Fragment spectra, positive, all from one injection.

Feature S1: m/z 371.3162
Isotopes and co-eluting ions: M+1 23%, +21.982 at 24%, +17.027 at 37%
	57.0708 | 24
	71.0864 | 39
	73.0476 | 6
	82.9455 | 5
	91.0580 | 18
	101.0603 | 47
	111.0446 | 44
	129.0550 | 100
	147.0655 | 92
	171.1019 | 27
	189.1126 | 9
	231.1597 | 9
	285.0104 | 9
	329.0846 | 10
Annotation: Formula C22H42O4, ion [M+H]+. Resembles Di(2-ethylhexyl) adipate (CCCCC(CC)COC(=O)CCCCC(=O)OCC(CC)CCCC) but not peak for peak; possibly an isomer. (Lipids and lipid-like molecules / Fatty Acyls). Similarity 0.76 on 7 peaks. Eluted at 1669 s. CE 27.5.
Peak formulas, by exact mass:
- m/z 147.0655 C6H11O4+
- m/z 129.0550 C6H9O3+
- m/z 111.0446 C6H7O2+
- m/z 101.0603 C5H9O2+
- m/z 71.0864 C5H11+
- m/z 57.0708 C4H9+

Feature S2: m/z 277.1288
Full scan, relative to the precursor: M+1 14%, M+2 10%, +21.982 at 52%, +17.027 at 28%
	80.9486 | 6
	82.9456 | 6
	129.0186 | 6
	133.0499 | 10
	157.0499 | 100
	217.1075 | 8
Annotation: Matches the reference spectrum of Triethyl citrate. Formula C12H20O7, ion [M+H]+, structure CCOC(=O)CC(O)(CC(=O)OCC)C(=O)OCC. Belongs to Carboxylic acids and derivatives. Eluted at 1669 s. CE 27.5.
Peak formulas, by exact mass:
- m/z 157.0499 C7H9O4+
- m/z 133.0499 C5H9O4+
- m/z 129.0186 C5H5O4+

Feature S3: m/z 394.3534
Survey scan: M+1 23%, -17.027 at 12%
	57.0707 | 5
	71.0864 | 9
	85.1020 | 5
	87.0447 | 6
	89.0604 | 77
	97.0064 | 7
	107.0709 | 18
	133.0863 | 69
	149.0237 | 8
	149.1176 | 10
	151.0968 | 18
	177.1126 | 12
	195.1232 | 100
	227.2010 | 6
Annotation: C21H48NO5+; most likely C21H44O5 as [M+NH4]+. No structure assigned. Likely class: Organooxygen compounds. Eluted at 1669 s. CE 27.5.
Peak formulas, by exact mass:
- m/z 195.1232 C8H19O5+
- m/z 151.0968 C6H15O4+
- m/z 149.1176 C7H17O3+
- m/z 107.0709 C4H11O3+
- m/z 87.0447 C4H7O2+
- m/z 85.1020 C6H13+
- m/z 71.0864 C5H11+
- m/z 57.0707 C4H9+
Candidates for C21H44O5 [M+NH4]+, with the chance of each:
- 2-[2-[2-(2-tridecoxyethoxy)ethoxy]ethoxy]ethanol, CCCCCCCCCCCCCOCCOCCOCCOCCO 13%
- 2-[2-[2-(2-tridecan-7-yloxyethoxy)ethoxy]ethoxy]ethanol, CCCCCCC(CCCCCC)OCCOCCOCCOCCO 6%
- CCCCCCCCCCCC(C)OCCOCCOCCOCCO (in silico) 4%
- none of these 77%

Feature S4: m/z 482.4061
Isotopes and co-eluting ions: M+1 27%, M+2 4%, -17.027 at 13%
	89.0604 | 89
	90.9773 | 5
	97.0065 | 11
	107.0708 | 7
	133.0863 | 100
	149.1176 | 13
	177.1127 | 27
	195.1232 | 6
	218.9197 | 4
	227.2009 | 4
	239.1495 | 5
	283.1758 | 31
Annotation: C25H56NO7+; most likely C25H52O7 as [M+NH4]+. No structure assigned. Likely class: Organooxygen compounds. Eluted at 1669 s. CE 27.5.
Peak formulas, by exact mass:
- m/z 283.1758 C12H27O7+
- m/z 239.1495 C10H23O6+
- m/z 227.2009 C14H27O2+
- m/z 195.1232 C8H19O5+
- m/z 149.1176 C7H17O3+
- m/z 107.0708 C4H11O3+
Candidates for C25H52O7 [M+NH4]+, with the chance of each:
- CCCCCCCCCCCCCOCCOCCOCCOCCOCCOCCO 27%
- CCCCCCCCCCCC(C)OCCOCCOCCOCCOCCOCCO (in silico) 8%
- none of these 65%

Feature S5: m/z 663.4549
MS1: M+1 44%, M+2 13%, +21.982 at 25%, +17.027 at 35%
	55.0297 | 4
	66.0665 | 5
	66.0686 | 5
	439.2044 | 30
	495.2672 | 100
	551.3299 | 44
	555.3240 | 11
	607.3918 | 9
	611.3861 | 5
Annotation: Neutral formula C42H63O4P ([M+H]+); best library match Tris(2,4-di-tert-butylphenyl)phosphate, SMILES CC(C)(C)c1ccc(OP(=O)(Oc2ccc(C(C)(C)C)cc2C(C)(C)C)Oc2ccc(C(C)(C)C)cc2C(C)(C)C)c(C(C)(C)C)c1. Belongs to Organic phosphoric acids and derivatives. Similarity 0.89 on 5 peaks. Eluted at 1670 s. CE 27.5.
Peak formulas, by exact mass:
- m/z 607.3918 C38H56O4P+ (C4H8 lost)
- m/z 551.3299 C34H48O4P+
- m/z 495.2672 C30H40O4P+
- m/z 439.2044 C26H32O4P+

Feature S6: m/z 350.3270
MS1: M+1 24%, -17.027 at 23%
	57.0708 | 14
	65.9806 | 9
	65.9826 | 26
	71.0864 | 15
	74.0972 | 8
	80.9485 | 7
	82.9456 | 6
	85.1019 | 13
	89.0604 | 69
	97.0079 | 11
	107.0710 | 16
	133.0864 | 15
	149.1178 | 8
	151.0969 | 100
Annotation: C19H44NO4+; most likely C19H40O4 as [M+NH4]+. No structure assigned. Likely class: Organooxygen compounds. Eluted at 1672 s. CE 27.5.
Peak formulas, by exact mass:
- m/z 151.0969 C6H15O4+
- m/z 149.1178 C7H17O3+
- m/z 107.0710 C4H11O3+
- m/z 85.1019 C6H13+
- m/z 71.0864 C5H11+
- m/z 57.0708 C4H9+
Candidates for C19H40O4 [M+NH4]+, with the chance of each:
- 2-[2-(2-tridecoxyethoxy)ethoxy]ethanol, CCCCCCCCCCCCCOCCOCCOCCO 50%
- 2-[2-(2-tridecan-2-yloxyethoxy)ethoxy]ethanol, CCCCCCCCCCCC(C)OCCOCCOCCO 7%
- 2-[2-[2-(11-methyldodecoxy)ethoxy]ethoxy]ethanol, CC(C)CCCCCCCCCCOCCOCCOCCO 3%
- none of these 40%

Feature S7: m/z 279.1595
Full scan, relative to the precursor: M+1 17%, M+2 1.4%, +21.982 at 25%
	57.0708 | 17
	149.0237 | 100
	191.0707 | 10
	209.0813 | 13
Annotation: C16H23O4+; most likely C16H22O4 as [M+H]+. No structure assigned. Likely class: Benzene and substituted derivatives. Eluted at 1674 s. CE 27.5.
Peak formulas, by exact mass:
- m/z 209.0813 C11H13O4+ (C5H10 lost)
- m/z 191.0707 C11H11O3+ (C5H12O lost)
- m/z 149.0237 C8H5O3+
- m/z 57.0708 C4H9+
Candidates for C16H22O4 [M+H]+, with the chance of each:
- 2-O-pentan-2-yl 1-O-propyl benzene-1,2-dicarboxylate, CCCOC(=O)c1ccccc1C(=O)OC(C)CCC 6%
- Dibutyl phthalate, CCCCOC(=O)c1ccccc1C(=O)OCCCC 4%
- Diisobutyl phthalate, CC(C)COC(=O)c1ccccc1C(=O)OCC(C)C 3%
- none of these 87%

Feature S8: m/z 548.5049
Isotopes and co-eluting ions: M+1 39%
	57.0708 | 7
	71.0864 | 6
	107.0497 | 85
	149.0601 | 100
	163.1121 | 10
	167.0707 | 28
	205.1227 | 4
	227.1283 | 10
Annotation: Composition C35H66NO3+; not identified further. Likely class: Fatty Acyls. Eluted at 1674 s. CE 27.5.
Peak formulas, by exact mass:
- m/z 205.1227 C13H17O2+
- m/z 167.0707 C9H11O3+
- m/z 163.1121 C11H15O+
- m/z 149.0601 C9H9O2+
- m/z 107.0497 C7H7O+
- m/z 71.0864 C5H11+
- m/z 57.0708 C4H9+

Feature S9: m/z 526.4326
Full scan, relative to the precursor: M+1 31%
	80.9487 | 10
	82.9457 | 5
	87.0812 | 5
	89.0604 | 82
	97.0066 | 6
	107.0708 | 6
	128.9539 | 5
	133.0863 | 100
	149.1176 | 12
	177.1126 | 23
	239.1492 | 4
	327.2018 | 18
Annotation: C27H60NO8+; most likely C27H56O8 as [M+NH4]+. No structure assigned. Likely class: Organooxygen compounds. Eluted at 1675 s. CE 27.5.
Peak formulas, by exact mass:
- m/z 327.2018 C14H31O8+
- m/z 239.1492 C10H23O6+
- m/z 149.1176 C7H17O3+
- m/z 107.0708 C4H11O3+
- m/z 87.0812 C5H11O+
Candidates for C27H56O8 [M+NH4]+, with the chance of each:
- CCCCCCCCCCCCCOCCOCCOCCOCCOCCOCCOCCO 27%
- CC(C)CCCCCCCCCCOCCOCCOCCOCCOCCOCCOCCO 7%
- CCCCCCCCCCCC(C)OCCOCCOCCOCCOCCOCCOCCO (in silico) 4%
- none of these 62%

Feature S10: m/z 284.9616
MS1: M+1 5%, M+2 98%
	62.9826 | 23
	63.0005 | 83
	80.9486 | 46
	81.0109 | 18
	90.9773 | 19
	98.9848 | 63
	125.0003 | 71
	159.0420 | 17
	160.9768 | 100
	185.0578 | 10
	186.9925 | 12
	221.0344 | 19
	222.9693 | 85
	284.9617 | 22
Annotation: C6H12Cl3O4P, seen as [M+H]+; assigned to Tris(2-chloroethyl) phosphate, O=P(OCCCl)(OCCCl)OCCCl. Likely class: Organic phosphoric acids and derivatives. Eluted at 1679 s. CE 27.5.
Candidates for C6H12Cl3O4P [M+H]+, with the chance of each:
- Tris(2-chloroethyl) phosphate, O=P(OCCCl)(OCCCl)OCCCl 99%
- none of these 1%

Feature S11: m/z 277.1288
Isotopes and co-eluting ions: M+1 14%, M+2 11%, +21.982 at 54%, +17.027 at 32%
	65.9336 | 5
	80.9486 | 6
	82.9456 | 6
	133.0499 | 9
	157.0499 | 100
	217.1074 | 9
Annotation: Putatively Triethyl citrate (C12H20O7, [M+H]+): CCOC(=O)CC(O)(CC(=O)OCC)C(=O)OCC Isomers are not excluded. Belongs to Organic acids and derivatives > Carboxylic acids and derivatives. Eluted at 1680 s. CE 27.5.
Peak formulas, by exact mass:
- m/z 157.0499 C7H9O4+
- m/z 133.0499 C5H9O4+

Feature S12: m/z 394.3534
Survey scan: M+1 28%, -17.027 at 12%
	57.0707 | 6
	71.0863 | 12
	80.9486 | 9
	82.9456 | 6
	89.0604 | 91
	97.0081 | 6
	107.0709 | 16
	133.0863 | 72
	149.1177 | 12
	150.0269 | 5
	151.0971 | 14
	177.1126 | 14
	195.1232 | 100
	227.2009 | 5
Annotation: C21H48NO5+; most likely C21H44O5 as [M+NH4]+. No structure assigned. Likely class: Organooxygen compounds. Eluted at 1680 s. CE 27.5.
Peak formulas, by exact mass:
- m/z 195.1232 C8H19O5+
- m/z 151.0971 C6H15O4+
- m/z 149.1177 C7H17O3+
- m/z 107.0709 C4H11O3+
- m/z 71.0863 C5H11+
- m/z 57.0707 C4H9+
Candidates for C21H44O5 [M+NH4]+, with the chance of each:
- 2-[2-[2-(2-tridecoxyethoxy)ethoxy]ethoxy]ethanol, CCCCCCCCCCCCCOCCOCCOCCOCCO 13%
- 2-[2-[2-(2-tridecan-7-yloxyethoxy)ethoxy]ethoxy]ethanol, CCCCCCC(CCCCCC)OCCOCCOCCOCCO 6%
- CCCCCCCCCCCC(C)OCCOCCOCCOCCO (in silico) 4%
- none of these 77%

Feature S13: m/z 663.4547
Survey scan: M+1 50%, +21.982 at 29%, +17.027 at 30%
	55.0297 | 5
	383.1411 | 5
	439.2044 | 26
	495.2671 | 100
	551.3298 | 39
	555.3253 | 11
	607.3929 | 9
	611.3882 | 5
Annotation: Level 2: Tris(2,4-di-tert-butylphenyl)phosphate | C42H63O4P | [M+H]+ | CC(C)(C)c1ccc(OP(=O)(Oc2ccc(C(C)(C)C)cc2C(C)(C)C)Oc2ccc(C(C)(C)C)cc2C(C)(C)C)c(C(C)(C)C)c1. (Organic acids and derivatives / Organic phosphoric acids and derivatives). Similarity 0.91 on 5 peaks. Eluted at 1680 s. CE 27.5.
Peak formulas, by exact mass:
- m/z 607.3929 C38H56O4P+ (C4H8 lost)
- m/z 551.3298 C34H48O4P+
- m/z 495.2671 C30H40O4P+
- m/z 439.2044 C26H32O4P+
- m/z 383.1411 C22H24O4P+

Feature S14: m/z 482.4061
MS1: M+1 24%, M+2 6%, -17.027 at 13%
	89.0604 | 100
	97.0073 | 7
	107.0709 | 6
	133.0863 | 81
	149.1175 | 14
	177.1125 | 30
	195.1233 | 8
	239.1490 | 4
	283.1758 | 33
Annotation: C25H56NO7+; most likely C25H52O7 as [M+NH4]+. No structure assigned. Likely class: Organooxygen compounds. Eluted at 1680 s. CE 27.5.
Peak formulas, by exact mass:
- m/z 283.1758 C12H27O7+
- m/z 239.1490 C10H23O6+
- m/z 195.1233 C8H19O5+
- m/z 149.1175 C7H17O3+
- m/z 107.0709 C4H11O3+
Candidates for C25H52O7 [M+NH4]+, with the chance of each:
- CCCCCCCCCCCCCOCCOCCOCCOCCOCCOCCO 27%
- CCCCCCCCCCCC(C)OCCOCCOCCOCCOCCOCCO (in silico) 8%
- none of these 65%

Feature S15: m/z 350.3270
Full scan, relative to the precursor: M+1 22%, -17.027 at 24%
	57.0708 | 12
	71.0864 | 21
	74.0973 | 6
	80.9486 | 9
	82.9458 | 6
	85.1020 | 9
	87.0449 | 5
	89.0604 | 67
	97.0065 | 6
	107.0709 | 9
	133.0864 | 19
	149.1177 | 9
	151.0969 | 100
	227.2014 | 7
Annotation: C19H44NO4+; most likely C19H40O4 as [M+NH4]+. No structure assigned. Likely class: Organooxygen compounds. Eluted at 1683 s. CE 27.5.
Peak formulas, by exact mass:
- m/z 151.0969 C6H15O4+
- m/z 149.1177 C7H17O3+
- m/z 107.0709 C4H11O3+
- m/z 87.0449 C4H7O2+
- m/z 85.1020 C6H13+
- m/z 71.0864 C5H11+
- m/z 57.0708 C4H9+
Candidates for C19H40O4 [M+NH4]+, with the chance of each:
- 2-[2-(2-tridecoxyethoxy)ethoxy]ethanol, CCCCCCCCCCCCCOCCOCCOCCO 50%
- 2-[2-(2-tridecan-2-yloxyethoxy)ethoxy]ethanol, CCCCCCCCCCCC(C)OCCOCCOCCO 7%
- 2-[2-[2-(11-methyldodecoxy)ethoxy]ethoxy]ethanol, CC(C)CCCCCCCCCCOCCOCCOCCO 3%
- none of these 40%

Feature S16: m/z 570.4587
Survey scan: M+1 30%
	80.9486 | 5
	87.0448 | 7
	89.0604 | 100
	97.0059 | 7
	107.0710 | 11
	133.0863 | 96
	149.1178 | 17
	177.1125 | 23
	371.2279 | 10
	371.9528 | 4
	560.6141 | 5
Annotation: C29H64NO9+; most likely C29H60O9 as [M+NH4]+. No structure assigned. Likely class: Organooxygen compounds. Eluted at 1683 s. CE 27.5.
Peak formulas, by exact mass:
- m/z 371.2279 C16H35O9+
- m/z 177.1125 C8H17O4+
- m/z 149.1178 C7H17O3+
- m/z 133.0863 C6H13O3+
- m/z 107.0710 C4H11O3+
- m/z 89.0604 C4H9O2+
- m/z 87.0448 C4H7O2+
Candidates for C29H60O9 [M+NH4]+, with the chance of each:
- CCCCCCCCCCCC(C)OCCOCCOCCOCCOCCOCCOCCOCCO 26%
- CCCCCCCCCCCCCOCCOCCOCCOCCOCCOCCOCCOCCO 14%
- CCCCCCCCCCC(CC)OCCOCCOCCOCCOCCOCCOCCOCCO (in silico) 4%
- CCCCCCC(CCCCCC)OCCOCCOCCOCCOCCOCCOCCOCCO (in silico) 3%
- none of these 53%

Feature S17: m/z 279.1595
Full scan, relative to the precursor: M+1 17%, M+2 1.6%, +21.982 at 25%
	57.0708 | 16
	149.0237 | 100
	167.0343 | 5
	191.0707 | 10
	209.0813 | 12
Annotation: C16H23O4+; most likely C16H22O4 as [M+H]+. No structure assigned. Likely class: Benzene and substituted derivatives. Eluted at 1684 s. CE 27.5.
Peak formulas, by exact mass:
- m/z 209.0813 C11H13O4+ (C5H10 lost)
- m/z 191.0707 C11H11O3+ (C5H12O lost)
- m/z 167.0343 C8H7O4+
- m/z 149.0237 C8H5O3+
- m/z 57.0708 C4H9+
Candidates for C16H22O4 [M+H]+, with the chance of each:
- 2-O-pentan-2-yl 1-O-propyl benzene-1,2-dicarboxylate, CCCOC(=O)c1ccccc1C(=O)OC(C)CCC 6%
- Dibutyl phthalate, CCCCOC(=O)c1ccccc1C(=O)OCCCC 4%
- Diisobutyl phthalate, CC(C)COC(=O)c1ccccc1C(=O)OCC(C)C 3%
- none of these 87%

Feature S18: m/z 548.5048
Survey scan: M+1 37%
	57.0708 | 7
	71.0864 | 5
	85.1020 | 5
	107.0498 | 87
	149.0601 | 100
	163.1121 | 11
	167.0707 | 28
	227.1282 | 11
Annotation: Composition C35H66NO3+; not identified further. Likely class: Fatty Acyls. Eluted at 1684 s. CE 27.5.
Peak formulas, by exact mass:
- m/z 167.0707 C9H11O3+
- m/z 163.1121 C11H15O+
- m/z 149.0601 C9H9O2+
- m/z 107.0498 C7H7O+
- m/z 85.1020 C6H13+
- m/z 71.0864 C5H11+
- m/z 57.0708 C4H9+

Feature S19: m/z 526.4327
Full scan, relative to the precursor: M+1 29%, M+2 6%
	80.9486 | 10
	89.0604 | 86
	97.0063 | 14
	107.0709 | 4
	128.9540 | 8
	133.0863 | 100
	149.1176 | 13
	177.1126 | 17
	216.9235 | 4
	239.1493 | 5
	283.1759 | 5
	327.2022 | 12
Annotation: C27H60NO8+; most likely C27H56O8 as [M+NH4]+. No structure assigned. Likely class: Organooxygen compounds. Eluted at 1685 s. CE 27.5.
Peak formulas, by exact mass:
- m/z 327.2022 C14H31O8+
- m/z 283.1759 C12H27O7+
- m/z 239.1493 C10H23O6+
- m/z 149.1176 C7H17O3+
- m/z 107.0709 C4H11O3+
Candidates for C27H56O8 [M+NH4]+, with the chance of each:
- CCCCCCCCCCCCCOCCOCCOCCOCCOCCOCCOCCO 27%
- CC(C)CCCCCCCCCCOCCOCCOCCOCCOCCOCCOCCO 7%
- CCCCCCCCCCCC(C)OCCOCCOCCOCCOCCOCCOCCO (in silico) 4%
- none of these 62%

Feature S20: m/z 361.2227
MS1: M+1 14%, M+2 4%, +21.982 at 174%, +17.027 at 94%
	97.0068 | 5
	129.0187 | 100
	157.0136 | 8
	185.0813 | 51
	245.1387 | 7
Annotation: Tributyl citrate, C18H32O7, [M+H]+, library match (level 2). SMILES CCCCOC(=O)CC(O)(CC(=O)OCCCC)C(=O)OCCCC. (Carboxylic acids and derivatives). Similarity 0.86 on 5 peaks. Eluted at 1688 s. CE 27.5.
Peak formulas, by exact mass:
- m/z 185.0813 C9H13O4+
- m/z 157.0136 C6H5O5+
- m/z 129.0187 C5H5O4+

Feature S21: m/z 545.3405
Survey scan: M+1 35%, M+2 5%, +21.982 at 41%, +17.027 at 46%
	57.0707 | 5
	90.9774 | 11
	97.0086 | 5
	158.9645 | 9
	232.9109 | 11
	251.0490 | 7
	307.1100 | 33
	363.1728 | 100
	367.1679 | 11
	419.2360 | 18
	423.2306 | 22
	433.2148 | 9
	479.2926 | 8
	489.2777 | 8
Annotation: Level 4: C23H51FN4O5P2 | [M+H]+. Eluted at 1688 s. CE 27.5.
Peak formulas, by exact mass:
- m/z 489.2777 C19H44FN4O5P2+ (C4H8 lost)
- m/z 433.2148 C15H36FN4O5P2+
- m/z 423.2306 C14H38FN4O5P2+
- m/z 419.2360 C15H38FN4O4P2+
- m/z 367.1679 C10H30FN4O5P2+
- m/z 363.1728 C11H30FN4O4P2+
- m/z 307.1100 C7H22FN4O4P2+
- m/z 57.0707 C4H9+

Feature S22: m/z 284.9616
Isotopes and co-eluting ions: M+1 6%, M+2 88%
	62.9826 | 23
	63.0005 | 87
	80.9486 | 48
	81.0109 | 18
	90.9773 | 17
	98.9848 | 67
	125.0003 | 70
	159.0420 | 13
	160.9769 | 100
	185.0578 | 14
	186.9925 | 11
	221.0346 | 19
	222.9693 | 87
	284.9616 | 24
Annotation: C6H12Cl3O4P, seen as [M+H]+; assigned to Tris(2-chloroethyl) phosphate, O=P(OCCCl)(OCCCl)OCCCl. Likely class: Organic phosphoric acids and derivatives. Eluted at 1690 s. CE 27.5.
Candidates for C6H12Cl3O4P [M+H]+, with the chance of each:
- Tris(2-chloroethyl) phosphate, O=P(OCCCl)(OCCCl)OCCCl 99%
- none of these 1%

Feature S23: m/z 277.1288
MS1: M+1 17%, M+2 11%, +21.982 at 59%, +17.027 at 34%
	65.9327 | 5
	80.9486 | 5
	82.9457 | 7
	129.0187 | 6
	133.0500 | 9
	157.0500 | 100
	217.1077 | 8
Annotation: [M+H]+ of Triethyl citrate (C12H20O7); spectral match. CCOC(=O)CC(O)(CC(=O)OCC)C(=O)OCC. Compound class: Organic acids and derivatives > Carboxylic acids and derivatives. Eluted at 1690 s. CE 27.5.
Peak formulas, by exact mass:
- m/z 157.0500 C7H9O4+
- m/z 133.0500 C5H9O4+
- m/z 129.0187 C5H5O4+

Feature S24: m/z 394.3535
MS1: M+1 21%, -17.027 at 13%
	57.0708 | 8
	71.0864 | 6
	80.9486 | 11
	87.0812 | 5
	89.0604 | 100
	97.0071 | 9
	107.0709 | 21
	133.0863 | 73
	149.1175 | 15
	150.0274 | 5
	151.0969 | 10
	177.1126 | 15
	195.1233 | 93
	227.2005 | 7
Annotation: C21H48NO5+; most likely C21H44O5 as [M+NH4]+. No structure assigned. Likely class: Organooxygen compounds. Eluted at 1690 s. CE 27.5.
Peak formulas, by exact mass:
- m/z 195.1233 C8H19O5+
- m/z 151.0969 C6H15O4+
- m/z 149.1175 C7H17O3+
- m/z 107.0709 C4H11O3+
- m/z 87.0812 C5H11O+
- m/z 71.0864 C5H11+
- m/z 57.0708 C4H9+
Candidates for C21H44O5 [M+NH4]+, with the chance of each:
- 2-[2-[2-(2-tridecoxyethoxy)ethoxy]ethoxy]ethanol, CCCCCCCCCCCCCOCCOCCOCCOCCO 13%
- 2-[2-[2-(2-tridecan-7-yloxyethoxy)ethoxy]ethoxy]ethanol, CCCCCCC(CCCCCC)OCCOCCOCCOCCO 6%
- CCCCCCCCCCCC(C)OCCOCCOCCOCCO (in silico) 4%
- none of these 77%

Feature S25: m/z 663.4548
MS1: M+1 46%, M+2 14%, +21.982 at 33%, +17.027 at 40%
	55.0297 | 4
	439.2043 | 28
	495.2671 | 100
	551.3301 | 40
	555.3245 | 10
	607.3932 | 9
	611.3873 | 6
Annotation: [M+H]+, C42H63O4P, P(=O)(Oc1ccc(C(C)(C)C)cc1C(C)(C)C)(Oc1ccc(C(C)(C)C)cc1C(C)(C)C)Oc1ccc(C(C)(C)C)cc1C(C)(C)C, Tris(2,4-di-tert-butylphenyl)phosphate [level 2]. Class: Organic acids and derivatives / Organic phosphoric acids and derivatives. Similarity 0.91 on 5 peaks. Eluted at 1691 s. CE 27.5.
Peak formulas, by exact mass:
- m/z 607.3932 C38H56O4P+ (C4H8 lost)
- m/z 551.3301 C34H48O4P+
- m/z 495.2671 C30H40O4P+
- m/z 439.2043 C26H32O4P+

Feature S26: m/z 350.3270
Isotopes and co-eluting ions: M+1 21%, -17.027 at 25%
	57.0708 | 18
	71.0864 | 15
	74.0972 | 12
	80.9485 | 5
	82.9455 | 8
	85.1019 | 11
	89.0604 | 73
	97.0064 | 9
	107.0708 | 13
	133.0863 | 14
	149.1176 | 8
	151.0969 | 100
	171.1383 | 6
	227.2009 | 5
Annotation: C19H44NO4+; most likely C19H40O4 as [M+NH4]+. No structure assigned. Likely class: Organooxygen compounds. Eluted at 1694 s. CE 27.5.
Peak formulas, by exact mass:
- m/z 171.1383 C10H19O2+
- m/z 151.0969 C6H15O4+
- m/z 149.1176 C7H17O3+
- m/z 107.0708 C4H11O3+
- m/z 85.1019 C6H13+
- m/z 71.0864 C5H11+
- m/z 57.0708 C4H9+
Candidates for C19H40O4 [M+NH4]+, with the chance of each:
- 2-[2-(2-tridecoxyethoxy)ethoxy]ethanol, CCCCCCCCCCCCCOCCOCCOCCO 50%
- 2-[2-(2-tridecan-2-yloxyethoxy)ethoxy]ethanol, CCCCCCCCCCCC(C)OCCOCCOCCO 7%
- 2-[2-[2-(11-methyldodecoxy)ethoxy]ethoxy]ethanol, CC(C)CCCCCCCCCCOCCOCCOCCO 3%
- none of these 40%

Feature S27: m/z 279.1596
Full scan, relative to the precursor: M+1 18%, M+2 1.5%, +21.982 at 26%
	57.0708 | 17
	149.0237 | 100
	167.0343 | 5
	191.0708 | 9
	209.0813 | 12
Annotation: C16H23O4+; most likely C16H22O4 as [M+H]+. No structure assigned. Likely class: Benzene and substituted derivatives. Eluted at 1695 s. CE 27.5.
Peak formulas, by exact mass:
- m/z 209.0813 C11H13O4+ (C5H10 lost)
- m/z 191.0708 C11H11O3+ (C5H12O lost)
- m/z 167.0343 C8H7O4+
- m/z 149.0237 C8H5O3+
- m/z 57.0708 C4H9+
Candidates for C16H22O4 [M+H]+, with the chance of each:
- 2-O-pentan-2-yl 1-O-propyl benzene-1,2-dicarboxylate, CCCOC(=O)c1ccccc1C(=O)OC(C)CCC 6%
- Dibutyl phthalate, CCCCOC(=O)c1ccccc1C(=O)OCCCC 4%
- Diisobutyl phthalate, CC(C)COC(=O)c1ccccc1C(=O)OCC(C)C 3%
- none of these 87%

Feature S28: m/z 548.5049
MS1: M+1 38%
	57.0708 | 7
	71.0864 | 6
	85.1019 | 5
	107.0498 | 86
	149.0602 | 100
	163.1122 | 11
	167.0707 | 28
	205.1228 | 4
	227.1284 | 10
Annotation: Composition C35H66NO3+; not identified further. Likely class: Fatty Acyls. Eluted at 1695 s. CE 27.5.
Peak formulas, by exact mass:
- m/z 205.1228 C13H17O2+
- m/z 167.0707 C9H11O3+
- m/z 163.1122 C11H15O+
- m/z 149.0602 C9H9O2+
- m/z 107.0498 C7H7O+
- m/z 85.1019 C6H13+
- m/z 71.0864 C5H11+
- m/z 57.0708 C4H9+

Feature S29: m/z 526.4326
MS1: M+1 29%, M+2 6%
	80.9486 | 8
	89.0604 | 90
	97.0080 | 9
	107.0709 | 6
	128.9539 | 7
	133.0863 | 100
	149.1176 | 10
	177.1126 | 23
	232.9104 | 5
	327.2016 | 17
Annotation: C27H60NO8+; most likely C27H56O8 as [M+NH4]+. No structure assigned. Likely class: Organooxygen compounds. Eluted at 1696 s. CE 27.5.
Peak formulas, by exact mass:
- m/z 327.2016 C14H31O8+
- m/z 149.1176 C7H17O3+
- m/z 107.0709 C4H11O3+
Candidates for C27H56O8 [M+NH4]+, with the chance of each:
- CCCCCCCCCCCCCOCCOCCOCCOCCOCCOCCOCCO 27%
- CC(C)CCCCCCCCCCOCCOCCOCCOCCOCCOCCOCCO 7%
- CCCCCCCCCCCC(C)OCCOCCOCCOCCOCCOCCOCCO (in silico) 4%
- none of these 62%

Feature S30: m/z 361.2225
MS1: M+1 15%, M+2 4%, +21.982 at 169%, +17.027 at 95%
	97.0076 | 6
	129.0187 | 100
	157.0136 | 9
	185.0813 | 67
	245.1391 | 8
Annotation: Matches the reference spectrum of Tributyl citrate. Formula C18H32O7, ion [M+H]+, structure CCCCOC(=O)CC(O)(CC(=O)OCCCC)C(=O)OCCCC. Belongs to Organic acids and derivatives > Carboxylic acids and derivatives. Eluted at 1699 s. CE 27.5.
Peak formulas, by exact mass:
- m/z 185.0813 C9H13O4+
- m/z 157.0136 C6H5O5+
- m/z 129.0187 C5H5O4+

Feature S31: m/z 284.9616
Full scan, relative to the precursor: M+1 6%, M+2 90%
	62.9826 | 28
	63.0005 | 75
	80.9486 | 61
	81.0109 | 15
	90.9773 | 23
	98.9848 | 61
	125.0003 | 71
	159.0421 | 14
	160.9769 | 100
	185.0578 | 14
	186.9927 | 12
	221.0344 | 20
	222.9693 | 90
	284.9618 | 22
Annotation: C6H12Cl3O4P, seen as [M+H]+; assigned to Tris(2-chloroethyl) phosphate, O=P(OCCCl)(OCCCl)OCCCl. Likely class: Organic phosphoric acids and derivatives. Eluted at 1700 s. CE 27.5.
Candidates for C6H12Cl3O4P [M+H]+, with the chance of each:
- Tris(2-chloroethyl) phosphate, O=P(OCCCl)(OCCCl)OCCCl 99%
- none of these 1%

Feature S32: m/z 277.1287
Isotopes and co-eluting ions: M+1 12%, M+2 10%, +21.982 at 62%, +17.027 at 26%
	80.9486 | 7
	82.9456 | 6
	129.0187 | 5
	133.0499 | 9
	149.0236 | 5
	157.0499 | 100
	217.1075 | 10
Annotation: [M+H]+, C12H20O7, CCOC(=O)CC(O)(CC(=O)OCC)C(=O)OCC, Triethyl citrate [level 2]. Compound class: Organic acids and derivatives / Carboxylic acids and derivatives. Eluted at 1701 s. CE 27.5.
Peak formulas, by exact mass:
- m/z 157.0499 C7H9O4+
- m/z 133.0499 C5H9O4+
- m/z 129.0187 C5H5O4+

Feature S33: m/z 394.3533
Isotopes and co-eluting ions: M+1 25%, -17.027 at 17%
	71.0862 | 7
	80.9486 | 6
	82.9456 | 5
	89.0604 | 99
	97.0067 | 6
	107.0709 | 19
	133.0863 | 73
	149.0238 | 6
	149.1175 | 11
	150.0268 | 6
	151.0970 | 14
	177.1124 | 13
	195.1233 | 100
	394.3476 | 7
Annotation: C21H48NO5+; most likely C21H44O5 as [M+NH4]+. No structure assigned. Likely class: Organooxygen compounds. Eluted at 1701 s. CE 27.5.
Peak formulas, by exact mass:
- m/z 195.1233 C8H19O5+
- m/z 151.0970 C6H15O4+
- m/z 149.1175 C7H17O3+
- m/z 107.0709 C4H11O3+
- m/z 71.0862 C5H11+
Candidates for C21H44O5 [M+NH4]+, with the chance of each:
- 2-[2-[2-(2-tridecoxyethoxy)ethoxy]ethoxy]ethanol, CCCCCCCCCCCCCOCCOCCOCCOCCO 13%
- 2-[2-[2-(2-tridecan-7-yloxyethoxy)ethoxy]ethoxy]ethanol, CCCCCCC(CCCCCC)OCCOCCOCCOCCO 6%
- CCCCCCCCCCCC(C)OCCOCCOCCOCCO (in silico) 4%
- none of these 77%

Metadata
Species: Homo sapiens
MS platform: Thermo Q Exactive Orbitrap
Study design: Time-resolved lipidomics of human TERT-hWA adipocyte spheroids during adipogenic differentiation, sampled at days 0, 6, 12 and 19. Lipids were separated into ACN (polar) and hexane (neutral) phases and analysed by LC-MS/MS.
Run details: extract: ACN phase; method: ACN phase; reversed phase C18; positive mode; material: Adipocyte spheroids; time: day 19; treatment: adipogenic differentiation cocktail; strain: TERT-hWA
Data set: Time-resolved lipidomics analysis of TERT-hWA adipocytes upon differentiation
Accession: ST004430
